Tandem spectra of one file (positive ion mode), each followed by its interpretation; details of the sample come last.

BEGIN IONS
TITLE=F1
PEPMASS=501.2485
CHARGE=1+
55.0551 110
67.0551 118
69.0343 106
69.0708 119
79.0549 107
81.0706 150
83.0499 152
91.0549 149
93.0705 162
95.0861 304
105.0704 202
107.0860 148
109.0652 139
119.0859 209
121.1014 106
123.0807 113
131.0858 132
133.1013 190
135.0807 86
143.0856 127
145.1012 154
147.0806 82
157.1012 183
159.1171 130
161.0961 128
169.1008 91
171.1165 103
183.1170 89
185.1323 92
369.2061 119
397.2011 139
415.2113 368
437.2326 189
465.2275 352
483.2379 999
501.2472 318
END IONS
The ion is C28H37O8+. Estimated probability 1.00. Energy setting: 27.5.
Fragment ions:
- 55.0551: C4H7+
- 67.0551: C5H7+
- 69.0343: C4H5O+
- 69.0708: C5H9+
- 79.0549: C6H7+
- 81.0706: C6H9+
- 83.0499: C5H7O+
- 91.0549: C7H7+
- 93.0705: C7H9+
- 95.0861: C7H11+
- 105.0704: C8H9+
- 107.0860: C8H11+
- 109.0652: C7H9O+
- 119.0859: C9H11+
- 121.1014: C9H13+
- 123.0807: C8H11O+
- 131.0858: C10H11+
- 133.1013: C10H13+
- 135.0807: C9H11O+
- 143.0856: C11H11+
- 145.1012: C11H13+
- 147.0806: C10H11O+
- 157.1012: C12H13+
- 159.1171: C12H15+
- 161.0961: C11H13O+
- 169.1008: C13H13+
- 171.1165: C13H15+
- 183.1170: C14H15+
- 185.1323: C14H17+
- 369.2061: C23H29O4+
- 397.2011: C24H29O5+
- 415.2113: C24H31O6+ (C4H6O2 lost)
- 437.2326: C27H33O5+ (CH2O2 + H2O lost)
- 465.2275: C28H33O6+ (2 H2O lost)
- 483.2379: C28H35O7+ (H2O lost)
- 501.2472: C28H37O8+ precursor

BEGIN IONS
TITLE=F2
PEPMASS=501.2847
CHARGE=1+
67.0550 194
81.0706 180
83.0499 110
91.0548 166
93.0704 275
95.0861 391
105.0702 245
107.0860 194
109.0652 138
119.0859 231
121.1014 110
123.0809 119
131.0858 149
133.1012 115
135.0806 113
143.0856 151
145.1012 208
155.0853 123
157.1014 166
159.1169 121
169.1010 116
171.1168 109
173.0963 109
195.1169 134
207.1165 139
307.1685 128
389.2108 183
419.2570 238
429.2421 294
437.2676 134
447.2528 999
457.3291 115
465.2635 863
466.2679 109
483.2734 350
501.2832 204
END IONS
The ion is C29H41O7+. Estimated probability 1.00. Energy setting: 27.5.
Fragment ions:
- 67.0550: C5H7+
- 81.0706: C6H9+
- 83.0499: C5H7O+
- 91.0548: C7H7+
- 93.0704: C7H9+
- 95.0861: C7H11+
- 105.0702: C8H9+
- 107.0860: C8H11+
- 109.0652: C7H9O+
- 119.0859: C9H11+
- 121.1014: C9H13+
- 123.0809: C8H11O+
- 131.0858: C10H11+
- 133.1012: C10H13+
- 135.0806: C9H11O+
- 143.0856: C11H11+
- 145.1012: C11H13+
- 155.0853: C12H11+
- 157.1014: C12H13+
- 159.1169: C12H15+
- 169.1010: C13H13+
- 171.1168: C13H15+
- 173.0963: C12H13O+
- 195.1169: C15H15+
- 207.1165: C16H15+
- 389.2108: C26H29O3+
- 429.2421: C29H33O3+ (H8O4 lost)
- 447.2528: C29H35O4+ (3 H2O lost)
- 465.2635: C29H37O5+ (2 H2O lost)
- 483.2734: C29H39O6+ (H2O lost)
- 501.2832: C29H41O7+ precursor

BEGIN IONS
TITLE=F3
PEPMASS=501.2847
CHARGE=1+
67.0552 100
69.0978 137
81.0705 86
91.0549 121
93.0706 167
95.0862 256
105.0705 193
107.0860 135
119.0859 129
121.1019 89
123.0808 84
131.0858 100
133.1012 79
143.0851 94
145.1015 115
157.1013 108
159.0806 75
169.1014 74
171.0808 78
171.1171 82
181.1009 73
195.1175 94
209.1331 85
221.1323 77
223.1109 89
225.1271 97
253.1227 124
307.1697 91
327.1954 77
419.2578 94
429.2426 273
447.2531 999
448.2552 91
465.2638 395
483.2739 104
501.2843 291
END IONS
The ion is C29H41O7+. Estimated probability 1.00. Energy setting: 27.5.
Fragment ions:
- 67.0552: C5H7+
- 81.0705: C6H9+
- 91.0549: C7H7+
- 93.0706: C7H9+
- 95.0862: C7H11+
- 105.0705: C8H9+
- 107.0860: C8H11+
- 119.0859: C9H11+
- 121.1019: C9H13+
- 123.0808: C8H11O+
- 131.0858: C10H11+
- 133.1012: C10H13+
- 143.0851: C11H11+
- 145.1015: C11H13+
- 157.1013: C12H13+
- 159.0806: C11H11O+
- 169.1014: C13H13+
- 171.0808: C12H11O+
- 171.1171: C13H15+
- 181.1009: C14H13+
- 195.1175: C15H15+
- 209.1331: C16H17+
- 221.1323: C17H17+
- 225.1271: C16H17O+
- 253.1227: C17H17O2+
- 307.1697: C21H23O2+
- 327.1954: C21H27O3+
- 419.2578: C28H35O3+ (CH6O4 lost)
- 429.2426: C29H33O3+ (H8O4 lost)
- 447.2531: C29H35O4+ (3 H2O lost)
- 465.2638: C29H37O5+ (2 H2O lost)
- 483.2739: C29H39O6+ (H2O lost)
- 501.2843: C29H41O7+ precursor

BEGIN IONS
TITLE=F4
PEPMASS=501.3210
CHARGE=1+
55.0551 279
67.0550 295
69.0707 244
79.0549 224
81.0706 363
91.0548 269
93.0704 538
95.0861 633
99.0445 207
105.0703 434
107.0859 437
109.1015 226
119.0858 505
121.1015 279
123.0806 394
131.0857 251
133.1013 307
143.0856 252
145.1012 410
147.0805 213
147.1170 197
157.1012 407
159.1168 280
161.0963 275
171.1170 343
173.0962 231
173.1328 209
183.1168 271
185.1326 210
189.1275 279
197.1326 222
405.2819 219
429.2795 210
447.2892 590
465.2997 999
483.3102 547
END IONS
C30H45O6+; most likely C30H44O6 as [M+H]+. No structure assigned. Estimated probability 0.72. Energy setting: 27.5.
Candidates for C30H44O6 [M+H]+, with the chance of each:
- Ganoderic acid beta, CC(=CCCC(C)C1CC(=O)C2(C)C3=C(C(=O)CC12C)C1(C)CCC(O)C(C)(C)C1CC3O)C(=O)O, p=0.10
- something else, p=0.90
Fragment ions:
- 55.0551: C4H7+
- 67.0550: C5H7+
- 69.0707: C5H9+
- 79.0549: C6H7+
- 81.0706: C6H9+
- 91.0548: C7H7+
- 93.0704: C7H9+
- 95.0861: C7H11+
- 99.0445: C5H7O2+
- 105.0703: C8H9+
- 107.0859: C8H11+
- 109.1015: C8H13+
- 119.0858: C9H11+
- 121.1015: C9H13+
- 123.0806: C8H11O+
- 131.0857: C10H11+
- 133.1013: C10H13+
- 143.0856: C11H11+
- 145.1012: C11H13+
- 147.0805: C10H11O+
- 147.1170: C11H15+
- 157.1012: C12H13+
- 159.1168: C12H15+
- 161.0963: C11H13O+
- 171.1170: C13H15+
- 173.0962: C12H13O+
- 173.1328: C13H17+
- 183.1168: C14H15+
- 185.1326: C14H17+
- 189.1275: C13H17O+
- 197.1326: C15H17+
- 429.2795: C30H37O2+ (H8O4 lost)
- 447.2892: C30H39O3+ (3 H2O lost)
- 465.2997: C30H41O4+ (2 H2O lost)
- 483.3102: C30H43O5+ (H2O lost)

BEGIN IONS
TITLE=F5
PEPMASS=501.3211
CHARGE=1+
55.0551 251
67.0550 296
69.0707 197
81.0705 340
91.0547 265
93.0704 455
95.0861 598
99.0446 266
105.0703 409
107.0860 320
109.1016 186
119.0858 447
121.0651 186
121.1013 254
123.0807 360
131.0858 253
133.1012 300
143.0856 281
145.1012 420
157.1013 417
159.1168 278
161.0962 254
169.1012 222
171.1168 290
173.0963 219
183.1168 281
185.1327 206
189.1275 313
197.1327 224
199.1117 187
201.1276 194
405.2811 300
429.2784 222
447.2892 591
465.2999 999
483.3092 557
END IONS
The ion is C30H45O6+. Estimated probability 1.00. Energy setting: 27.5.
Fragment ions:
- 55.0551: C4H7+
- 67.0550: C5H7+
- 69.0707: C5H9+
- 81.0705: C6H9+
- 91.0547: C7H7+
- 93.0704: C7H9+
- 95.0861: C7H11+
- 99.0446: C5H7O2+
- 105.0703: C8H9+
- 107.0860: C8H11+
- 109.1016: C8H13+
- 119.0858: C9H11+
- 121.0651: C8H9O+
- 121.1013: C9H13+
- 123.0807: C8H11O+
- 131.0858: C10H11+
- 133.1012: C10H13+
- 143.0856: C11H11+
- 145.1012: C11H13+
- 157.1013: C12H13+
- 159.1168: C12H15+
- 161.0962: C11H13O+
- 169.1012: C13H13+
- 171.1168: C13H15+
- 173.0963: C12H13O+
- 183.1168: C14H15+
- 185.1327: C14H17+
- 189.1275: C13H17O+
- 197.1327: C15H17+
- 199.1117: C14H15O+
- 201.1276: C14H17O+
- 429.2784: C30H37O2+ (H8O4 lost)
- 447.2892: C30H39O3+ (3 H2O lost)
- 465.2999: C30H41O4+ (2 H2O lost)

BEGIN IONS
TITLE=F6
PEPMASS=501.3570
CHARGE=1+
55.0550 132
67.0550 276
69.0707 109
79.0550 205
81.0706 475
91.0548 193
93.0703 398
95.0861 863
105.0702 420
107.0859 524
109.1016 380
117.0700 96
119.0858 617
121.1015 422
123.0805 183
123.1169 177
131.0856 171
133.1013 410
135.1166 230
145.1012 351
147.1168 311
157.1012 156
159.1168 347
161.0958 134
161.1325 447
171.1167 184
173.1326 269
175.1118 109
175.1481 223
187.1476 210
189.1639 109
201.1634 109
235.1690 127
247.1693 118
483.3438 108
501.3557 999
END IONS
The ion is C31H49O5+. Class: Prenol lipids. Estimated probability 1.00. Energy setting: 27.5.
Fragment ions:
- 55.0550: C4H7+
- 67.0550: C5H7+
- 69.0707: C5H9+
- 79.0550: C6H7+
- 81.0706: C6H9+
- 91.0548: C7H7+
- 93.0703: C7H9+
- 95.0861: C7H11+
- 105.0702: C8H9+
- 107.0859: C8H11+
- 109.1016: C8H13+
- 117.0700: C9H9+
- 119.0858: C9H11+
- 121.1015: C9H13+
- 123.0805: C8H11O+
- 123.1169: C9H15+
- 131.0856: C10H11+
- 133.1013: C10H13+
- 135.1166: C10H15+
- 145.1012: C11H13+
- 147.1168: C11H15+
- 157.1012: C12H13+
- 159.1168: C12H15+
- 161.0958: C11H13O+
- 161.1325: C12H17+
- 171.1167: C13H15+
- 173.1326: C13H17+
- 175.1118: C12H15O+
- 175.1481: C13H19+
- 187.1476: C14H19+
- 189.1639: C14H21+
- 201.1634: C15H21+
- 235.1690: C15H23O2+
- 247.1693: C16H23O2+
- 501.3557: C31H49O5+ precursor

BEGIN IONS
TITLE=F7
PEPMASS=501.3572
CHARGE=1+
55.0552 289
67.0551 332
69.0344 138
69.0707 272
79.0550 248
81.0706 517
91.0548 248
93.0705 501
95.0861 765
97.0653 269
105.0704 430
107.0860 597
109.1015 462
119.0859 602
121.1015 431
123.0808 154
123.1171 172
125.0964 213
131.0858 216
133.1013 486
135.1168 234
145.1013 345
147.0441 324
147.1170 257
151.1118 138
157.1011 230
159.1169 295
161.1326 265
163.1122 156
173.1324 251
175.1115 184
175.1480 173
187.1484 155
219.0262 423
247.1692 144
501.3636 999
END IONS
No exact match. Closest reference: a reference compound, CC(C(O)C=CC(C)(C)O)C1CCC2(C)C3C(=O)C=C4C(CCC(O)C4(C)C)C3(C)CCC12C ([M+H]+ 473.3625), shifted by +27.9949 (+CO). Ion C31H49O5+, neutral C31H48O5. Treat the relationship as a lead only. Energy setting: 27.5.
Fragment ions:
- 55.0552: C4H7+
- 67.0551: C5H7+
- 69.0707: C5H9+
- 79.0550: C6H7+
- 81.0706: C6H9+
- 91.0548: C7H7+
- 93.0705: C7H9+
- 95.0861: C7H11+
- 97.0653: C6H9O+
- 105.0704: C8H9+
- 107.0860: C8H11+
- 109.1015: C8H13+
- 119.0859: C9H11+
- 121.1015: C9H13+
- 123.0808: C8H11O+
- 123.1171: C9H15+
- 131.0858: C10H11+
- 133.1013: C10H13+
- 135.1168: C10H15+
- 145.1013: C11H13+
- 147.1170: C11H15+
- 151.1118: C10H15O+
- 157.1011: C12H13+
- 159.1169: C12H15+
- 161.1326: C12H17+
- 163.1122: C11H15O+
- 173.1324: C13H17+
- 175.1115: C12H15O+
- 175.1480: C13H19+
- 187.1484: C14H19+
- 501.3636: C31H49O5+ precursor

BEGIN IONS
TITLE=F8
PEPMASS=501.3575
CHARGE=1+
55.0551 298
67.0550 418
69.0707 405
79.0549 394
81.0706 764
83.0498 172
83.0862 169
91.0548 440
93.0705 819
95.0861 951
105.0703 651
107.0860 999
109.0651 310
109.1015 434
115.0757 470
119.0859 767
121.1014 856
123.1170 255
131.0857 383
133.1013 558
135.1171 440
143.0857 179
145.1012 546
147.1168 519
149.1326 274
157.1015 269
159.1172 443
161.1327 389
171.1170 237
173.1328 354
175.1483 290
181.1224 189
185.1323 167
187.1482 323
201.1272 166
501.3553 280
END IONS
The ion is C31H49O5+. Estimated probability 0.91. Energy setting: 27.5.
Fragment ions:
- 55.0551: C4H7+
- 67.0550: C5H7+
- 69.0707: C5H9+
- 79.0549: C6H7+
- 81.0706: C6H9+
- 83.0498: C5H7O+
- 83.0862: C6H11+
- 91.0548: C7H7+
- 93.0705: C7H9+
- 95.0861: C7H11+
- 105.0703: C8H9+
- 107.0860: C8H11+
- 109.0651: C7H9O+
- 109.1015: C8H13+
- 115.0757: C6H11O2+
- 119.0859: C9H11+
- 121.1014: C9H13+
- 123.1170: C9H15+
- 131.0857: C10H11+
- 133.1013: C10H13+
- 135.1171: C10H15+
- 143.0857: C11H11+
- 145.1012: C11H13+
- 147.1168: C11H15+
- 149.1326: C11H17+
- 157.1015: C12H13+
- 159.1172: C12H15+
- 161.1327: C12H17+
- 171.1170: C13H15+
- 173.1328: C13H17+
- 175.1483: C13H19+
- 181.1224: C11H17O2+
- 185.1323: C14H17+
- 187.1482: C14H19+
- 201.1272: C14H17O+
- 501.3553: C31H49O5+ precursor

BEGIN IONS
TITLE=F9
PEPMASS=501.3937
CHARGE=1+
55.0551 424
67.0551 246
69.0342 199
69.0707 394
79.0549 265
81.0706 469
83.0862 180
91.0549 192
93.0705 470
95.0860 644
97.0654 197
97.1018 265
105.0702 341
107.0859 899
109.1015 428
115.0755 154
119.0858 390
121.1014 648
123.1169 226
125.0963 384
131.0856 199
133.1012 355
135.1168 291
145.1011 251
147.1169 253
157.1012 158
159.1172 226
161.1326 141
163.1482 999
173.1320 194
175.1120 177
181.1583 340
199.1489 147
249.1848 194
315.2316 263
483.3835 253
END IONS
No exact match. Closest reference: alisol A 24-acetate, CC(=O)OC(C(O)CC(C)C1=C2CC(O)C3C4(C)CCC(=O)C(C)(C)C4CCC3(C)C2(C)CC1)C(C)(C)O ([M+H-H2O]+ 515.3731), shifted by -13.9793 (+H2 -O). That gives C32H53O4+. Reads as a carbonyl reduced to CH2. The scaffold is a hypothesis. Energy setting: 27.5.
Fragment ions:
- 55.0551: C4H7+
- 67.0551: C5H7+
- 69.0707: C5H9+
- 79.0549: C6H7+
- 81.0706: C6H9+
- 83.0862: C6H11+
- 91.0549: C7H7+
- 93.0705: C7H9+
- 95.0860: C7H11+
- 97.0654: C6H9O+
- 97.1018: C7H13+
- 105.0702: C8H9+
- 107.0859: C8H11+
- 109.1015: C8H13+
- 119.0858: C9H11+
- 121.1014: C9H13+
- 123.1169: C9H15+
- 125.0963: C8H13O+
- 131.0856: C10H11+
- 133.1012: C10H13+
- 135.1168: C10H15+
- 145.1011: C11H13+
- 147.1169: C11H15+
- 157.1012: C12H13+
- 159.1172: C12H15+
- 161.1326: C12H17+
- 163.1482: C12H19+
- 173.1320: C13H17+
- 199.1489: C15H19+

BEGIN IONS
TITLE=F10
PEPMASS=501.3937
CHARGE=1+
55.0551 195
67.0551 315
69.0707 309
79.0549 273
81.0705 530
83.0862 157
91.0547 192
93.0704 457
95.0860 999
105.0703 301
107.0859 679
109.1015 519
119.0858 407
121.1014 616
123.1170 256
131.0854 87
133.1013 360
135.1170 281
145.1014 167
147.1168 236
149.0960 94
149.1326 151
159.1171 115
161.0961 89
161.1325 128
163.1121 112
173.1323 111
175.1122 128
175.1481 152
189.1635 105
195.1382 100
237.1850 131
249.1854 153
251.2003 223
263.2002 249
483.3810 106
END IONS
The ion is C32H53O4+. Estimated probability 0.97. Energy setting: 27.5.
Fragment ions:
- 55.0551: C4H7+
- 67.0551: C5H7+
- 69.0707: C5H9+
- 79.0549: C6H7+
- 81.0705: C6H9+
- 83.0862: C6H11+
- 91.0547: C7H7+
- 93.0704: C7H9+
- 95.0860: C7H11+
- 105.0703: C8H9+
- 107.0859: C8H11+
- 109.1015: C8H13+
- 119.0858: C9H11+
- 121.1014: C9H13+
- 123.1170: C9H15+
- 131.0854: C10H11+
- 133.1013: C10H13+
- 135.1170: C10H15+
- 145.1014: C11H13+
- 147.1168: C11H15+
- 149.0960: C10H13O+
- 149.1326: C11H17+
- 159.1171: C12H15+
- 161.0961: C11H13O+
- 161.1325: C12H17+
- 163.1121: C11H15O+
- 173.1323: C13H17+
- 175.1122: C12H15O+
- 175.1481: C13H19+
- 189.1635: C14H21+
- 195.1382: C12H19O2+
- 237.1850: C15H25O2+
- 249.1854: C16H25O2+
- 251.2003: C16H27O2+
- 263.2002: C17H27O2+

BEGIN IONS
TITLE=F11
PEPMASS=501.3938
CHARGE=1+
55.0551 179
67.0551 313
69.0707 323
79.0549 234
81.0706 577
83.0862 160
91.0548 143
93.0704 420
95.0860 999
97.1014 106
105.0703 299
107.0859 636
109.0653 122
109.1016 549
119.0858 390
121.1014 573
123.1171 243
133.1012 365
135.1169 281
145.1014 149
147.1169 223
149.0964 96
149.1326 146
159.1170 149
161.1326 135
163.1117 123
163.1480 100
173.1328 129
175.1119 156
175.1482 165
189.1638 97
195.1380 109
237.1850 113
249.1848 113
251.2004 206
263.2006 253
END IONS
The ion is C32H53O4+. Estimated probability 0.97. Energy setting: 27.5.
Fragment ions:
- 55.0551: C4H7+
- 67.0551: C5H7+
- 69.0707: C5H9+
- 79.0549: C6H7+
- 81.0706: C6H9+
- 83.0862: C6H11+
- 91.0548: C7H7+
- 93.0704: C7H9+
- 95.0860: C7H11+
- 97.1014: C7H13+
- 105.0703: C8H9+
- 107.0859: C8H11+
- 109.0653: C7H9O+
- 109.1016: C8H13+
- 119.0858: C9H11+
- 121.1014: C9H13+
- 123.1171: C9H15+
- 133.1012: C10H13+
- 135.1169: C10H15+
- 145.1014: C11H13+
- 147.1169: C11H15+
- 149.0964: C10H13O+
- 149.1326: C11H17+
- 159.1170: C12H15+
- 161.1326: C12H17+
- 163.1117: C11H15O+
- 163.1480: C12H19+
- 173.1328: C13H17+
- 175.1119: C12H15O+
- 175.1482: C13H19+
- 189.1638: C14H21+
- 195.1380: C12H19O2+
- 237.1850: C15H25O2+
- 249.1848: C16H25O2+
- 251.2004: C16H27O2+
- 263.2006: C17H27O2+

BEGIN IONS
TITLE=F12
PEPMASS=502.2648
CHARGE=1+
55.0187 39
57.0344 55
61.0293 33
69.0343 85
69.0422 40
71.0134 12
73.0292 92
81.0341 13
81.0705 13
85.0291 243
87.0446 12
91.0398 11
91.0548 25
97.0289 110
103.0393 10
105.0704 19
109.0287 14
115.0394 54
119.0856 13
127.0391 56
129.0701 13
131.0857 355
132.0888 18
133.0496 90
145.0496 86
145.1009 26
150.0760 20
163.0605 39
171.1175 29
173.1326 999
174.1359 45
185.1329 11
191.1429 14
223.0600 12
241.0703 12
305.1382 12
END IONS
C24H40NO10+; most likely C24H36O10 as [M+NH4]+. No structure assigned. Estimated probability 0.99. Energy setting: 27.5.
Fragment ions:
- 57.0344: C3H5O+
- 69.0343: C4H5O+
- 73.0292: C3H5O2+
- 85.0291: C4H5O2+
- 97.0289: C5H5O2+
- 115.0394: C5H7O3+
- 127.0391: C6H7O3+
- 131.0857: C10H11+
- 133.0496: C5H9O4+
- 145.0496: C6H9O4+
- 173.1326: C13H17+

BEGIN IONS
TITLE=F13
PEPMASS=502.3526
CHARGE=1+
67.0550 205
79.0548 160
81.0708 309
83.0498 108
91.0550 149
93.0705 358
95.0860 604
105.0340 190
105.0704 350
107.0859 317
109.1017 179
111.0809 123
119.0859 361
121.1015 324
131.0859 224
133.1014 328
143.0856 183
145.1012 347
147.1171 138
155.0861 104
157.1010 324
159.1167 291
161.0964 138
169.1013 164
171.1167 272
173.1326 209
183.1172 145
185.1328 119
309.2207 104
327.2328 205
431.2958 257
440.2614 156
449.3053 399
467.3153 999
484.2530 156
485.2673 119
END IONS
C30H48NO5+; most likely C30H44O5 as [M+NH4]+. No structure assigned. Estimated probability 0.95. Energy setting: 27.5.
Fragment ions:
- 67.0550: C5H7+
- 79.0548: C6H7+
- 81.0708: C6H9+
- 83.0498: C5H7O+
- 91.0550: C7H7+
- 93.0705: C7H9+
- 95.0860: C7H11+
- 105.0340: C7H5O+
- 105.0704: C8H9+
- 107.0859: C8H11+
- 109.1017: C8H13+
- 111.0809: C7H11O+
- 119.0859: C9H11+
- 121.1015: C9H13+
- 131.0859: C10H11+
- 133.1014: C10H13+
- 143.0856: C11H11+
- 145.1012: C11H13+
- 147.1171: C11H15+
- 155.0861: C12H11+
- 157.1010: C12H13+
- 159.1167: C12H15+
- 161.0964: C11H13O+
- 169.1013: C13H13+
- 171.1167: C13H15+
- 173.1326: C13H17+
- 183.1172: C14H15+
- 185.1328: C14H17+
- 327.2328: C22H31O2+
- 431.2958: C30H39O2+ (H9NO3 lost)
- 449.3053: C30H41O3+ (2 H2O + NH3 lost)
- 467.3153: C30H43O4+ (H2O + NH3 lost)

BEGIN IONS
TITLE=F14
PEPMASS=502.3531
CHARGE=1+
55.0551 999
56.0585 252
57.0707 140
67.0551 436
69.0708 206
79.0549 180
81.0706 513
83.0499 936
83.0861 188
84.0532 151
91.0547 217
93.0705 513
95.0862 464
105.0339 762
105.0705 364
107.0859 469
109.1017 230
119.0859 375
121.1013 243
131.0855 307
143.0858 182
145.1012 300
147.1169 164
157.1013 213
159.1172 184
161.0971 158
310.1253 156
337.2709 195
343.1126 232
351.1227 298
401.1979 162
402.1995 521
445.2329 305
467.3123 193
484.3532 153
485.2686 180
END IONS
C30H48NO5+; most likely C30H44O5 as [M+NH4]+. No structure assigned. Estimated probability 0.91. Energy setting: 27.5.
Fragment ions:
- 55.0551: C4H7+
- 57.0707: C4H9+
- 67.0551: C5H7+
- 69.0708: C5H9+
- 79.0549: C6H7+
- 81.0706: C6H9+
- 83.0499: C5H7O+
- 83.0861: C6H11+
- 91.0547: C7H7+
- 93.0705: C7H9+
- 95.0862: C7H11+
- 105.0339: C7H5O+
- 105.0705: C8H9+
- 107.0859: C8H11+
- 109.1017: C8H13+
- 119.0859: C9H11+
- 121.1013: C9H13+
- 131.0855: C10H11+
- 143.0858: C11H11+
- 145.1012: C11H13+
- 147.1169: C11H15+
- 157.1013: C12H13+
- 159.1172: C12H15+
- 161.0971: C11H13O+

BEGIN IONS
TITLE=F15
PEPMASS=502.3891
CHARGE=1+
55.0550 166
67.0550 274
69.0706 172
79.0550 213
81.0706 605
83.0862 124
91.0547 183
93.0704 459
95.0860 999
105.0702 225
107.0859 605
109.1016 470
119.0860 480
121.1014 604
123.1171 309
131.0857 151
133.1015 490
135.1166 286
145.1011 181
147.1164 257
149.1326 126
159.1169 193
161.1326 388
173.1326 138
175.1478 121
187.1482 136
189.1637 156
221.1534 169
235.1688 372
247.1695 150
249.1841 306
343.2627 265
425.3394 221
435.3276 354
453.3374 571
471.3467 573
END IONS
C31H52NO4+; most likely C31H48O4 as [M+NH4]+. No structure assigned. Class: Prenol lipids. Estimated probability 0.98. Energy setting: 27.5.
Fragment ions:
- 55.0550: C4H7+
- 67.0550: C5H7+
- 69.0706: C5H9+
- 79.0550: C6H7+
- 81.0706: C6H9+
- 83.0862: C6H11+
- 91.0547: C7H7+
- 93.0704: C7H9+
- 95.0860: C7H11+
- 105.0702: C8H9+
- 107.0859: C8H11+
- 109.1016: C8H13+
- 119.0860: C9H11+
- 121.1014: C9H13+
- 123.1171: C9H15+
- 131.0857: C10H11+
- 133.1015: C10H13+
- 135.1166: C10H15+
- 145.1011: C11H13+
- 147.1164: C11H15+
- 149.1326: C11H17+
- 159.1169: C12H15+
- 161.1326: C12H17+
- 173.1326: C13H17+
- 175.1478: C13H19+
- 187.1482: C14H19+
- 189.1637: C14H21+
- 221.1534: C14H21O2+
- 235.1688: C15H23O2+
- 247.1695: C16H23O2+
- 343.2627: C23H35O2+
- 435.3276: C30H43O2+ (CH9NO2 lost)
- 453.3374: C30H45O3+ (CH7NO lost)
- 471.3467: C30H47O4+ (CH5N lost)

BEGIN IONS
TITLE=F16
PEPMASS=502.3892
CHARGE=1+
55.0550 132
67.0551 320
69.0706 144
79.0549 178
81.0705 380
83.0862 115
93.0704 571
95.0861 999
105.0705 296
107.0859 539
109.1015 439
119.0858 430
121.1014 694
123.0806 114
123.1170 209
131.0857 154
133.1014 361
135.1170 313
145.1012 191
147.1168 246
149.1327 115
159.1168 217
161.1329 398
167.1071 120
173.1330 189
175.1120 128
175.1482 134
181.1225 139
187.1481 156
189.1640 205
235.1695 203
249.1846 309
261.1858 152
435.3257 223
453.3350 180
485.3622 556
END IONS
The ion is C31H52NO4+. Class: Prenol lipids. Estimated probability 1.00. Energy setting: 27.5.
Fragment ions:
- 55.0550: C4H7+
- 67.0551: C5H7+
- 69.0706: C5H9+
- 79.0549: C6H7+
- 81.0705: C6H9+
- 83.0862: C6H11+
- 93.0704: C7H9+
- 95.0861: C7H11+
- 105.0705: C8H9+
- 107.0859: C8H11+
- 109.1015: C8H13+
- 119.0858: C9H11+
- 121.1014: C9H13+
- 123.0806: C8H11O+
- 123.1170: C9H15+
- 131.0857: C10H11+
- 133.1014: C10H13+
- 135.1170: C10H15+
- 145.1012: C11H13+
- 147.1168: C11H15+
- 149.1327: C11H17+
- 159.1168: C12H15+
- 161.1329: C12H17+
- 167.1071: C10H15O2+
- 173.1330: C13H17+
- 175.1120: C12H15O+
- 175.1482: C13H19+
- 181.1225: C11H17O2+
- 187.1481: C14H19+
- 189.1640: C14H21+
- 235.1695: C15H23O2+
- 249.1846: C16H25O2+
- 261.1858: C17H25O2+
- 435.3257: C30H43O2+ (CH9NO2 lost)
- 485.3622: C31H49O4+ (NH3 lost)

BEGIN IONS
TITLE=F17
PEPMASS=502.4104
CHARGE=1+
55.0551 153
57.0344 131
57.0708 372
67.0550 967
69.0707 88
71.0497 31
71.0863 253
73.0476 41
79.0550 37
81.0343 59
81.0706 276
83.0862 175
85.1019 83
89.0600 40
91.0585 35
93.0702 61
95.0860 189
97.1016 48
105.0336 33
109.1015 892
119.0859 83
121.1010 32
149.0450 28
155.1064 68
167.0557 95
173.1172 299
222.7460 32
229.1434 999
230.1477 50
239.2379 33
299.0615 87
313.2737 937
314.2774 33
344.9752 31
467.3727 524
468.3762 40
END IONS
Best ion formula, uncertain: C28H56NO6+. Energy setting: 27.5.
Fragment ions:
- 55.0551: C4H7+
- 57.0344: C3H5O+
- 57.0708: C4H9+
- 67.0550: C5H7+
- 69.0707: C5H9+
- 71.0863: C5H11+
- 81.0343: C5H5O+
- 81.0706: C6H9+
- 83.0862: C6H11+
- 85.1019: C6H13+
- 93.0702: C7H9+
- 95.0860: C7H11+
- 97.1016: C7H13+
- 109.1015: C8H13+
- 119.0859: C9H11+
- 155.1064: C9H15O2+
- 167.0557: C5H11O6+
- 173.1172: C9H17O3+
- 229.1434: C12H21O4+
- 313.2737: C19H37O3+
- 467.3727: C28H51O5+ (H2O + NH3 lost)

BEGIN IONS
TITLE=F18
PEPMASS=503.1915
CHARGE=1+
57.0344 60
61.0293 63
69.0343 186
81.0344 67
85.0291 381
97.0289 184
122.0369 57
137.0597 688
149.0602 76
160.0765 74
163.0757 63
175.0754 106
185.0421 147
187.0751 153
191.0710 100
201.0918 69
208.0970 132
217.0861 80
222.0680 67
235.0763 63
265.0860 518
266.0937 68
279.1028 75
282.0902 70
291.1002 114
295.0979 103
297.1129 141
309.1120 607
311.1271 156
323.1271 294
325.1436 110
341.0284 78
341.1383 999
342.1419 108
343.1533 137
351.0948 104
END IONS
The ion is C26H31O10+. Estimated probability 0.98. Energy setting: 27.5.
Fragment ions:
- 57.0344: C3H5O+
- 61.0293: C2H5O2+
- 69.0343: C4H5O+
- 81.0344: C5H5O+
- 85.0291: C4H5O2+
- 97.0289: C5H5O2+
- 137.0597: C8H9O2+
- 149.0602: C9H9O2+
- 163.0757: C10H11O2+
- 175.0754: C11H11O2+
- 187.0751: C12H11O2+
- 191.0710: C11H11O3+
- 201.0918: C13H13O2+
- 217.0861: C13H13O3+
- 235.0763: C16H11O2+
- 265.0860: C17H13O3+
- 279.1028: C18H15O3+
- 295.0979: C18H15O4+
- 297.1129: C18H17O4+
- 309.1120: C19H17O4+
- 325.1436: C20H21O4+
- 341.1383: C20H21O5+

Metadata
Organism listed for the study: Schisandra chinensis
Acquired on: Q Exactive
Dataset: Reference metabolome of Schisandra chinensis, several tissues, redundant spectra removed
